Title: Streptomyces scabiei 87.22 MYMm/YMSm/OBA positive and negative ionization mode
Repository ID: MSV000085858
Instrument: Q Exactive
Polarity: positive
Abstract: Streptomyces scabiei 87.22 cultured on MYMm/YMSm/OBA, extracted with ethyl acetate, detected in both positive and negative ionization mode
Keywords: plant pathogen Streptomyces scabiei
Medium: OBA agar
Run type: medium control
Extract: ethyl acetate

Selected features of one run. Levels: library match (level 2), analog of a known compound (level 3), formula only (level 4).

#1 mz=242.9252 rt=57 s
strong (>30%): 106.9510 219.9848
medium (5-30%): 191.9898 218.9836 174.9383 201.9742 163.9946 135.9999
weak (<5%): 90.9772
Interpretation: Not annotated.

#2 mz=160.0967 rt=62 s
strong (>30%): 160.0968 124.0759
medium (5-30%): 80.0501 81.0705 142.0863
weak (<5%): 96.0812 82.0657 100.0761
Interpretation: Likely formula C7H13NO3 ([M+H]+, ion C7H14NO3+). Confidence 0.98.
Peak formulas, by exact mass: 80.0501 C5H6N+ (C2H8O3 lost); 81.0705 C6H9+ (CH5NO3 lost); 82.0657 C5H8N+ (C2H6O3 lost); 96.0812 C6H10N+ (CH2O2 + H2O lost); 100.0761 C5H10NO+ (C2H4O2 lost); 124.0759 C7H10NO+ (2 H2O lost); 142.0863 C7H12NO2+ (H2O lost); 160.0968 C7H14NO3+ (precursor)

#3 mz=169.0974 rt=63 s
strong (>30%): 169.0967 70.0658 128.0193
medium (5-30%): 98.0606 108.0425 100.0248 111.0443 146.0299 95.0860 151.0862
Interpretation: The ion is C8H13N2O2+. Confidence 0.92.
Ranked candidates for C8H12N2O2 [M+H]+: Cyclo(-Ala-Pro), CC1N=C(O)C2CCCN2C1=O 21%; other 79%
Peak formulas, by exact mass: 70.0658 C4H8N+ (C4H5NO2 lost); 95.0860 C7H11+ (CH2N2O2 lost); 98.0606 C5H8NO+ (C3H5NO lost); 111.0443 C6H7O2+ (C2H6N2 lost); 151.0862 C8H11N2O+ (H2O lost); 169.0967 C8H13N2O2+ (precursor)

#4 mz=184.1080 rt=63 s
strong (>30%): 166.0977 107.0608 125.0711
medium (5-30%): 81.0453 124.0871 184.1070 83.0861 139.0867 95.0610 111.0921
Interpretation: Likely formula C8H13N3O2 ([M+H]+, ion C8H14N3O2+). Confidence 0.96.
Ranked candidates for C8H13N3O2 [M+H]+: N-[(2S)-1-hydroxy-3-(1H-imidazol-5-yl)propan-2-yl]acetamide, CC(=O)NC(CO)Cc1c[nH]cn1 (in silico) 21%; other 79%
Peak formulas, by exact mass: 81.0453 C4H5N2+ (C4H9NO2 lost); 83.0861 C6H11+ (C2H3N3O2 lost); 95.0610 C5H7N2+ (C3H7NO2 lost); 107.0608 C6H7N2+ (C2H7NO2 lost); 111.0921 C6H11N2+ (C2H3NO2 lost); 124.0871 C6H10N3+ (C2H4O2 lost); 125.0711 C6H9N2O+ (C2H5NO lost); 139.0867 C7H11N2O+ (CH3NO lost); 166.0977 C8H12N3O+ (H2O lost); 184.1070 C8H14N3O2+ (precursor)

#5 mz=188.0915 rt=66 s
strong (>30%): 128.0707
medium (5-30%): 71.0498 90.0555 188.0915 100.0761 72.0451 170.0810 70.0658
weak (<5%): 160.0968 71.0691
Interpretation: Likely formula C8H13NO4 ([M+H]+, ion C8H14NO4+). Confidence 0.75.
Peak formulas, by exact mass: 70.0658 C4H8N+ (C4H6O4 lost); 71.0498 C4H7O+ (C4H7NO3 lost); 72.0451 C3H6NO+ (C5H8O3 lost); 90.0555 C3H8NO2+ (C5H6O2 lost); 100.0761 C5H10NO+ (C3H4O3 lost); 128.0707 C6H10NO2+ (C2H4O2 lost); 160.0968 C7H14NO3+ (CO lost); 170.0810 C8H12NO3+ (H2O lost); 188.0915 C8H14NO4+ (precursor)

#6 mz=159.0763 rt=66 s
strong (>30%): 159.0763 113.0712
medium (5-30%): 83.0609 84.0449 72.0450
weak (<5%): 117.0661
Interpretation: [M+H]+, C6H10N2O3, CC1=NC(C(=O)O)C(O)CN1, 5-hydroxyectoine [level 2]. Class: Organic acids and derivatives > Carboxylic acids and derivatives.
Peak formulas, by exact mass: 72.0450 C3H6NO+ (C3H5NO2 lost); 83.0609 C4H7N2+ (C2H4O3 lost); 84.0449 C4H6NO+ (C2H5NO2 lost); 113.0712 C5H9N2O+ (CH2O2 lost); 117.0661 C4H9N2O2+ (C2H2O lost); 159.0763 C6H11N2O3+ (precursor)

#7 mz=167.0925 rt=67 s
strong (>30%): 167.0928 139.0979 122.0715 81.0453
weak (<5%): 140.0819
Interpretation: The ion is C7H11N4O+. Class: Diazines. Confidence 0.99.
Peak formulas, by exact mass: 81.0453 C4H5N2+ (C3H6N2O lost); 122.0715 C6H8N3+ (CH3NO lost); 139.0979 C6H11N4+ (CO lost); 140.0819 C6H10N3O+ (HCN lost); 167.0928 C7H11N4O+ (precursor)

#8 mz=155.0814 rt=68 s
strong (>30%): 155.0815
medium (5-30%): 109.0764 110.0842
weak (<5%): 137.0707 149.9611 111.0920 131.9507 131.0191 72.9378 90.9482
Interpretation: The ion is C7H11N2O2+. Confidence 1.00.
Peak formulas, by exact mass: 109.0764 C6H9N2+ (CH2O2 lost); 111.0920 C6H11N2+ (CO2 lost); 137.0707 C7H9N2O+ (H2O lost); 155.0815 C7H11N2O2+ (precursor)
